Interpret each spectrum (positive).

{"title": "F1", "parentMz": 333.1333, "chargeState": "1+", "mzs": [153.0546, 167.0704, 107.0496, 138.0311, 79.0549, 98.9847, 81.0704, 179.0705, 133.0648, 124.0519, 105.0704, 123.0442, 119.0498, 125.0599], "intensities": [100, 58, 31, 25, 18, 16, 7, 6, 6, 6, 5, 5, 5, 5], "annotation": ["C8H9O3+ (loss of C10H12O3)", "C9H11O3+ (loss of C9H10O3)", "C7H7O+", "C7H6O3+•", "C6H7+", "", "C6H9+", "C10H11O3+ (loss of C8H10O3)", "C9H9O+", "", "C8H9+", "C7H7O2+", "C8H7O+", "C7H9O2+"]}
Interpretation: The ion is C18H21O6+. Likely class: Isoflavonoids. Energy setting: 27.5.

{"title": "F2", "parentMz": 333.1906, "chargeState": "1+", "mzs": [153.1273, 85.0290, 113.0964, 95.0861, 127.1118, 171.1378, 69.0343, 315.1338, 97.0290, 137.0599, 67.0550, 109.1015, 150.0554, 135.1169], "intensities": [100, 95, 80, 71, 47, 46, 41, 38, 37, 26, 26, 25, 24, 21], "annotation": ["C10H17O+ (loss of C6H12O6)", "C4H5O2+", "C7H13O+", "C7H11+", "C8H15O+", "C10H19O2+ (loss of C6H10O5)", "C4H5O+", "", "C5H5O2+", "C8H9O2+ (loss of C8H20O5)", "C5H7+", "C8H13+", "", "C10H15+ (loss of C6H14O7)"]}
Interpretation: The ion is C16H29O7+. Energy setting: 27.5.

{"title": "F3", "parentMz": 333.2033, "chargeState": "1+", "mzs": [333.2039, 315.1931, 98.9846, 119.0857, 93.0703, 105.0704, 95.0859, 81.0706, 91.0548, 79.0548, 67.0551, 133.1011, 107.0860, 57.0344], "intensities": [100, 57, 32, 11, 10, 9, 9, 9, 9, 8, 7, 7, 6, 5], "annotation": ["precursor", "C18H28NaO3+ (loss of H2O)", "", "C9H11+", "C7H9+", "C8H9+", "C7H11+", "C6H9+", "C7H7+", "C6H7+", "C5H7+", "C10H13+", "C8H11+", "C3H5O+"]}
Interpretation: Ion C18H30NaO4+, likely [M+Na]+ of C18H30O4; structure open. Energy setting: 27.5.

{"title": "F4", "parentMz": 333.2033, "chargeState": "1+", "mzs": [333.2039, 315.1931, 98.9846, 119.0857, 93.0703, 105.0704, 95.0859, 81.0706, 91.0548, 79.0548, 67.0551, 133.1011, 107.0860, 57.0344], "intensities": [100, 57, 32, 11, 10, 9, 9, 9, 9, 8, 7, 7, 6, 5], "annotation": ["precursor", "C18H28NaO3+ (loss of H2O)", "", "C9H11+", "C7H9+", "C8H9+", "C7H11+", "C6H9+", "C7H7+", "C6H7+", "C5H7+", "C10H13+", "C8H11+", "C3H5O+"]}
Interpretation: Ion C18H30NaO4+, likely [M+Na]+ of C18H30O4; structure open. Energy setting: 27.5.

{"title": "F5", "parentMz": 335.1236, "chargeState": "1+", "mzs": [69.0707, 150.0550, 218.1172, 166.0500, 246.1133, 97.0652, 317.1136, 228.1016, 289.1176, 81.0705, 67.0549, 335.1219, 70.9088, 109.1016], "intensities": [100, 80, 34, 29, 26, 19, 19, 17, 14, 14, 13, 12, 11, 10], "annotation": ["C5H9+", "C8H8NO2+ (loss of C8H11NO4)", "C13H16NO2+ (loss of C3H3NO4)", "C8H8NO3+ (loss of C8H11NO3)", "C14H16NO3+ (loss of C2H3NO3)", "C6H9O+", "C16H17N2O5+ (loss of H2O)", "C14H14NO2+ (loss of C2H5NO4)", "C15H17N2O4+ (loss of CH2O2)", "C6H9+", "C5H7+", "precursor", "", "C8H13+"]}
Interpretation: The ion is C16H19N2O6+. Energy setting: 27.5.

{"title": "F6", "parentMz": 335.1238, "chargeState": "1+", "mzs": [317.1132, 257.0925, 299.1029, 271.1074, 289.1192, 335.1236, 55.0187, 94.0658, 82.0658, 287.1026, 229.0968, 243.1131, 85.0291, 267.1779], "intensities": [100, 20, 17, 14, 11, 9, 7, 7, 7, 6, 6, 6, 5, 5], "annotation": ["C16H17N2O5+ (loss of H2O)", "C14H13N2O3+ (loss of C2H6O3)", "C16H15N2O4+ (loss of 2 H2O)", "C15H15N2O3+ (loss of CH2O2 + H2O)", "C15H17N2O4+ (loss of CH2O2)", "precursor", "C3H3O+", "C6H8N+", "C5H8N+", "C15H15N2O4+ (loss of CH4O2)", "C13H13N2O2+ (loss of C3H6O4)", "C14H15N2O2+ (loss of C2H4O4)", "C4H5O2+", ""]}
Interpretation: The ion is C16H19N2O6+. Energy setting: 27.5.

{"title": "F7", "parentMz": 335.1852, "chargeState": "1+", "mzs": [307.1902, 107.0860, 335.1852, 105.0702, 133.1015, 121.1013, 119.0858, 69.0707, 289.1802, 159.1170, 161.0963, 81.0705, 95.0860, 175.1117], "intensities": [100, 59, 38, 36, 36, 33, 33, 31, 29, 26, 26, 25, 25, 24], "annotation": ["C18H27O4+ (loss of CO)", "C8H11+", "precursor", "C8H9+", "C10H13+", "C9H13+", "C9H11+", "C5H9+", "C18H25O3+ (loss of CH2O2)", "C12H15+ (loss of C7H12O5)", "C11H13O+ (loss of C8H14O4)", "C6H9+", "C7H11+", "C12H15O+ (loss of C7H12O4)"]}
Interpretation: The ion is C19H27O5+. Energy setting: 27.5.

{"title": "F8", "parentMz": 337.0552, "chargeState": "1+", "mzs": [169.0132, 153.0182, 139.0390, 291.0498, 165.0182, 273.0394, 195.0289, 319.0446, 68.9978, 245.0442, 263.0552, 149.0236, 211.0237, 301.0338], "intensities": [100, 98, 65, 39, 35, 29, 23, 20, 19, 19, 18, 17, 16, 14], "annotation": ["C7H5O5+ (loss of C8H8O4)", "C7H5O4+ (loss of C8H8O5)", "C7H7O3+ (loss of C8H6O6)", "C14H11O7+ (loss of CH2O2)", "C8H5O4+ (loss of C7H8O5)", "C14H9O6+ (loss of CH2O2 + H2O)", "C9H7O5+ (loss of C6H6O4)", "C15H11O8+ (loss of H2O)", "C3HO2+", "C13H9O5+ (loss of C2H4O4)", "C13H11O6+ (loss of C2H2O3)", "C8H5O3+ (loss of C7H8O6)", "C9H7O6+ (loss of C6H6O3)", "C15H9O7+ (loss of 2 H2O)"]}
Interpretation: The ion is C15H13O9+. Energy setting: 27.5.

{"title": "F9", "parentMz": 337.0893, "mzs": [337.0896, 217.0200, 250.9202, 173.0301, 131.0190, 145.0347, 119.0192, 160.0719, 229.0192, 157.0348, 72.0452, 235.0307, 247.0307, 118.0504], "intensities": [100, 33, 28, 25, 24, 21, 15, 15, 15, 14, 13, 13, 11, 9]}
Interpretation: Not annotated. Energy setting: 27.5.

{"title": "F10", "parentMz": 337.0919, "chargeState": "1+", "mzs": [131.0493, 277.0714, 191.0702, 219.0654, 275.0912, 187.0387, 204.0422, 245.0442, 179.0336, 217.0500, 319.1300, 263.0547, 262.0476, 260.0679], "intensities": [100, 91, 84, 83, 61, 53, 49, 36, 32, 29, 29, 29, 28, 27], "annotation": ["C9H7O+", "C14H13O6+ (loss of C2H4O2)", "C11H11O3+ (loss of C5H6O5)", "C12H11O4+ (loss of C4H6O4)", "C15H15O5+ (loss of CH2O3)", "C11H7O3+ (loss of C5H10O5)", "C11H8O4+•", "C13H9O5+ (loss of C3H8O3)", "C9H7O4+ (loss of C7H10O4)", "C12H9O4+ (loss of C4H8O4)", "", "C13H11O6+ (loss of C3H6O2)", "C13H10O6+•", "C14H12O5+•"]}
Interpretation: The ion is C16H17O8+. Energy setting: 27.5.

{"title": "F11", "parentMz": 337.1279, "chargeState": "1+", "mzs": [289.1071, 223.0965, 205.0859, 271.0965, 337.1293, 229.0861, 319.1193, 301.1071, 305.0813, 137.0961, 85.0655, 57.0707, 217.0859, 290.0573], "intensities": [100, 64, 58, 52, 31, 30, 27, 27, 25, 21, 19, 18, 17, 16], "annotation": ["C16H17O5+ (loss of CH4O2)", "C12H15O4+ (loss of C5H6O3)", "C12H13O3+ (loss of C5H8O4)", "C16H15O4+ (loss of CH6O3)", "precursor", "C14H13O3+ (loss of C3H8O4)", "", "C17H17O5+ (loss of 2 H2O)", "", "C9H13O+", "C5H9O+", "C4H9+", "C13H13O3+ (loss of C4H8O4)", ""]}
Interpretation: The ion is C17H21O7+. Energy setting: 27.5.

{"title": "F12", "parentMz": 337.1279, "chargeState": "1+", "mzs": [289.1068, 223.0965, 205.0858, 271.0963, 319.1178, 301.1070, 229.0859, 85.0654, 247.0963, 337.1314, 57.0707, 277.1079, 67.0550, 259.0967], "intensities": [100, 69, 61, 54, 34, 33, 30, 22, 22, 21, 21, 21, 19, 18], "annotation": ["C16H17O5+ (loss of CH4O2)", "C12H15O4+ (loss of C5H6O3)", "C12H13O3+ (loss of C5H8O4)", "C16H15O4+ (loss of CH6O3)", "C17H19O6+ (loss of H2O)", "C17H17O5+ (loss of 2 H2O)", "C14H13O3+ (loss of C3H8O4)", "C5H9O+", "C14H15O4+ (loss of C3H6O3)", "precursor", "C4H9+", "C15H17O5+ (loss of C2H4O2)", "C5H7+", "C15H15O4+ (loss of C2H6O3)"]}
Interpretation: The ion is C17H21O7+. Energy setting: 27.5.

{"title": "F13", "parentMz": 337.1391, "chargeState": "1+", "mzs": [166.0500, 283.1077, 319.1286, 301.1183, 152.0706, 126.0915, 289.1185, 182.0448, 271.1075, 194.0448, 176.0344, 92.0499, 96.0812, 227.1172], "intensities": [100, 77, 58, 57, 49, 18, 17, 16, 14, 13, 13, 11, 10, 9], "annotation": ["C8H8NO3+ (loss of C8H13NO3)", "C16H15N2O3+ (loss of 3 H2O)", "C16H19N2O5+ (loss of H2O)", "C16H17N2O4+ (loss of 2 H2O)", "C8H10NO2+ (loss of C8H11NO4)", "C7H12NO+", "C15H17N2O4+ (loss of CH4O2)", "C8H8NO4+ (loss of C8H13NO2)", "C15H15N2O3+ (loss of CH6O3)", "C9H8NO4+ (loss of C7H13NO2)", "C9H6NO3+ (loss of C7H15NO3)", "C6H6N+", "C6H10N+", "C14H15N2O+ (loss of C2H6O5)"]}
Interpretation: Ion C16H21N2O6+, likely [M+H]+ of C16H20N2O6; structure open. Energy setting: 27.5.

{"title": "F14", "parentMz": 337.1393, "chargeState": "1+", "mzs": [166.0500, 283.1076, 301.1184, 319.1288, 152.0705, 182.0452, 271.1075, 126.0914, 194.0448, 176.0341, 289.1184, 92.0500, 96.0814, 255.1130], "intensities": [100, 78, 71, 67, 54, 21, 18, 17, 15, 15, 14, 13, 10, 10], "annotation": ["C8H8NO3+ (loss of C8H13NO3)", "C16H15N2O3+ (loss of 3 H2O)", "C16H17N2O4+ (loss of 2 H2O)", "C16H19N2O5+ (loss of H2O)", "C8H10NO2+ (loss of C8H11NO4)", "C8H8NO4+ (loss of C8H13NO2)", "C15H15N2O3+ (loss of CH6O3)", "C7H12NO+", "C9H8NO4+ (loss of C7H13NO2)", "C9H6NO3+ (loss of C7H15NO3)", "C15H17N2O4+ (loss of CH4O2)", "C6H6N+", "C6H10N+", "C15H15N2O2+ (loss of CH6O4)"]}
Interpretation: Ion C16H21N2O6+, likely [M+H]+ of C16H20N2O6; structure open. Energy setting: 27.5.

{"title": "F15", "parentMz": 339.0710, "chargeState": "1+", "mzs": [139.0389, 155.0340, 203.0342, 321.0605, 177.0546, 233.0449, 339.0718, 205.0500, 163.0392, 151.0398, 251.0561, 123.0441, 295.0447, 68.9979], "intensities": [100, 70, 62, 57, 50, 38, 34, 30, 26, 20, 18, 17, 17, 17], "annotation": ["C7H7O3+", "C7H7O4+ (loss of C8H8O5)", "C11H7O4+ (loss of C4H8O5)", "C15H13O8+ (loss of H2O)", "C10H9O3+ (loss of C5H6O6)", "C12H9O5+ (loss of C3H6O4)", "precursor", "C11H9O4+ (loss of C4H6O5)", "C9H7O3+ (loss of C6H8O6)", "C8H7O3+ (loss of C7H8O6)", "C12H11O6+ (loss of C3H4O3)", "C7H7O2+", "C13H11O8+ (loss of C2H4O)", "C3HO2+"]}
Interpretation: Ion C15H15O9+, likely [M+H]+ of C15H14O9; structure open. Energy setting: 27.5.

{"title": "F16", "parentMz": 339.0711, "chargeState": "1+", "mzs": [163.0390, 135.0442, 145.0285, 117.0338, 89.0391, 164.0707, 110.0604, 182.0814, 85.0290, 141.0183, 136.0758, 107.0496, 147.0446, 203.0332], "intensities": [100, 19, 13, 7, 6, 5, 5, 5, 5, 5, 4, 3, 2, 2], "annotation": ["C9H7O3+ (loss of C6H8O6)", "C8H7O2+", "C9H5O2+ (loss of C6H10O7)", "C8H5O+", "C7H5+", "", "", "", "C4H5O2+", "C6H5O4+ (loss of C9H10O5)", "", "", "", ""]}
Interpretation: The ion is C15H15O9+. Energy setting: 27.5.

{"title": "F17", "parentMz": 339.1072, "chargeState": "1+", "mzs": [91.0548, 81.0342, 127.0392, 219.0289, 109.0288, 69.0343, 65.0394, 85.0290, 191.0341, 99.0446], "intensities": [100, 8, 7, 6, 5, 4, 4, 4, 3, 2], "annotation": ["C7H7+", "C5H5O+", "C6H7O3+", "C11H7O5+ (loss of C5H12O3)", "C6H5O2+", "C4H5O+", "C5H5+", "", "", ""]}
Interpretation: The ion is C16H19O8+. Energy setting: 27.5.
Possible structures for C16H20O9 [M+H-H2O]+ (probability): O=C(O)CC(=O)OCC1OC(OCc2ccccc2)C(O)C(O)C1O, p=0.30 | something else, p=0.70

{"title": "F18", "parentMz": 339.1550, "chargeState": "1+", "mzs": [164.0707, 152.0707, 136.0757, 303.1338, 182.0812, 163.0389, 122.0604, 134.0601, 124.0760, 110.0605, 170.0816, 140.0706, 150.0549, 81.0706], "intensities": [100, 94, 85, 53, 25, 22, 21, 20, 14, 13, 11, 9, 8, 8], "annotation": ["C9H10NO2+ (loss of C7H13NO4)", "C8H10NO2+ (loss of C8H13NO4)", "C8H10NO+", "C16H19N2O4+ (loss of 2 H2O)", "C9H12NO3+ (loss of C7H11NO3)", "C9H7O3+ (loss of C7H16N2O3)", "C7H8NO+", "C8H8NO+", "C7H10NO+", "C6H8NO+", "C8H12NO3+ (loss of C8H11NO3)", "C7H10NO2+ (loss of C9H13NO4)", "C8H8NO2+ (loss of C8H15NO4)", "C6H9+"]}
Interpretation: The ion is C16H23N2O6+. Energy setting: 27.5.

{"title": "F19", "parentMz": 339.2892, "chargeState": "1+", "mzs": [339.2896, 69.0707, 55.0551, 81.0705, 95.0861, 83.0862, 67.0550, 97.1017, 109.1015, 57.0708, 57.0344, 121.1014, 93.0703, 79.0549], "intensities": [100, 58, 41, 34, 31, 31, 26, 18, 17, 17, 15, 14, 13, 12], "annotation": ["precursor", "C5H9+", "C4H7+", "C6H9+", "C7H11+", "C6H11+", "C5H7+", "C7H13+", "C8H13+", "C4H9+", "C3H5O+", "C9H13+", "C7H9+", "C6H7+"]}
Interpretation: Ion C21H39O3+, likely [M+H-H2O]+ of C21H40O4; structure open. Likely class: Glycerolipids. Energy setting: 27.5.

{"title": "F20", "parentMz": 339.2893, "chargeState": "1+", "mzs": [339.2893, 69.0707, 55.0551, 95.0860, 83.0862, 81.0706, 67.0551, 97.1017, 57.0344, 57.0708, 109.1016, 121.1015, 93.0704, 71.0864], "intensities": [100, 72, 47, 46, 42, 36, 34, 24, 23, 23, 22, 20, 18, 15], "annotation": ["precursor", "C5H9+", "C4H7+", "C7H11+", "C6H11+", "C6H9+", "C5H7+", "C7H13+", "C3H5O+", "C4H9+", "C8H13+", "C9H13+", "C7H9+", "C5H11+"]}
Interpretation: Ion C21H39O3+, likely [M+H-H2O]+ of C21H40O4; structure open. Energy setting: 27.5.

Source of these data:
Species named by the depositors: Indigofera bungeana
Acquired on: Q Exactive
Title: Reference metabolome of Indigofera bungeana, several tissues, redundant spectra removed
